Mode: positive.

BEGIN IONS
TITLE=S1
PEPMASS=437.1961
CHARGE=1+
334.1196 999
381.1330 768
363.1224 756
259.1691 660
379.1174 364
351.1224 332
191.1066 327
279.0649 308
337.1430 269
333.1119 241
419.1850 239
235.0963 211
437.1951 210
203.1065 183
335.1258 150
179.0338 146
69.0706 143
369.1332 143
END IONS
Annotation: The ion is C26H29O6+. Estimated probability 0.91. Retention time: 53.8 min.
Peaks:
- 437.1951: C26H29O6+ (precursor)
- 419.1850: C26H27O5+ (H2O lost)
- 381.1330: C22H21O6+ (C4H8 lost)
- 379.1174: C22H19O6+ (C4H10 lost)
- 369.1332: C21H21O6+ (C5H8 lost)
- 363.1224: C22H19O5+ (C4H10O lost)
- 351.1224: C21H19O5+ (C5H10O lost)
- 337.1430: C21H21O4+
- 334.1196: C21H18O4+•
- 333.1119: C21H17O4+
- 279.0649: C17H11O4+
- 259.1691: C17H23O2+
- 235.0963: C13H15O4+
- 203.1065: C13H15O2+
- 191.1066: C12H15O2+
- 179.0338: C9H7O4+
- 69.0706: C5H9+

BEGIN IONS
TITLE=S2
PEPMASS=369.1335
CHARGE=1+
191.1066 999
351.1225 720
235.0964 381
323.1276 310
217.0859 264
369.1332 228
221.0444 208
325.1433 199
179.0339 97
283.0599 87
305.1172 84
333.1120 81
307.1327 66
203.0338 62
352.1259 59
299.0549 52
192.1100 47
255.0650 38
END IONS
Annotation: The ion is C21H21O6+. Estimated probability 1.00. Retention time: 53.9 min.
Peaks:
- 369.1332: C21H21O6+ (precursor)
- 351.1225: C21H19O5+ (H2O lost)
- 333.1120: C21H17O4+ (2 H2O lost)
- 325.1433: C20H21O4+ (CO2 lost)
- 323.1276: C20H19O4+ (CH2O2 lost)
- 307.1327: C20H19O3+ (CH2O3 lost)
- 305.1172: C20H17O3+ (CH2O2 + H2O lost)
- 299.0549: C16H11O6+ (C5H10 lost)
- 283.0599: C16H11O5+ (C5H10O lost)
- 235.0964: C13H15O4+
- 221.0444: C11H9O5+
- 217.0859: C13H13O3+
- 203.0338: C11H7O4+
- 191.1066: C12H15O2+
- 179.0339: C9H7O4+

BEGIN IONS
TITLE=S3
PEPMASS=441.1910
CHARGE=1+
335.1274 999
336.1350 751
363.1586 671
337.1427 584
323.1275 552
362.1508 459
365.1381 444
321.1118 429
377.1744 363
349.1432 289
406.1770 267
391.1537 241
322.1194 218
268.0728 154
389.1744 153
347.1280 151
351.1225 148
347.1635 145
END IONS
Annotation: C25H29O7+; most likely C25H28O7 as [M+H]+. No structure assigned. Estimated probability 0.79. Retention time: 53.9 min.
Peaks:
- 406.1770: C25H26O5+•
- 391.1537: C24H23O5+ (CH6O2 lost)
- 377.1744: C24H25O4+ (CH2O2 + H2O lost)
- 365.1381: C22H21O5+ (C3H8O2 lost)
- 363.1586: C23H23O4+ (C2H6O3 lost)
- 362.1508: C23H22O4+•
- 351.1225: C21H19O5+ (C4H10O2 lost)
- 349.1432: C22H21O4+ (C3H8O3 lost)
- 347.1635: C23H23O3+ (C2H6O4 lost)
- 347.1280: C22H19O4+ (C3H10O3 lost)
- 337.1427: C21H21O4+
- 336.1350: C21H20O4+•
- 335.1274: C21H19O4+
- 323.1275: C20H19O4+
- 322.1194: C20H18O4+•
- 321.1118: C20H17O4+
- 268.0728: C16H12O4+•

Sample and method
Organism: Aspergillus nidulans
Mass spectrometer: Q Exactive
Preparation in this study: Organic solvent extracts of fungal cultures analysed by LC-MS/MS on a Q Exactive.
Study design: Aspergillus nidulans wild type is compared with a strain in which the histone deacetylase RpdA is knocked down, to see how HDAC loss changes the secondary metabolome. Three biological replicates of each strain were extracted with organic solvent.
This injection: genotype: wild type; extract: organic solvent extract; strain: FGSC A4
Dataset: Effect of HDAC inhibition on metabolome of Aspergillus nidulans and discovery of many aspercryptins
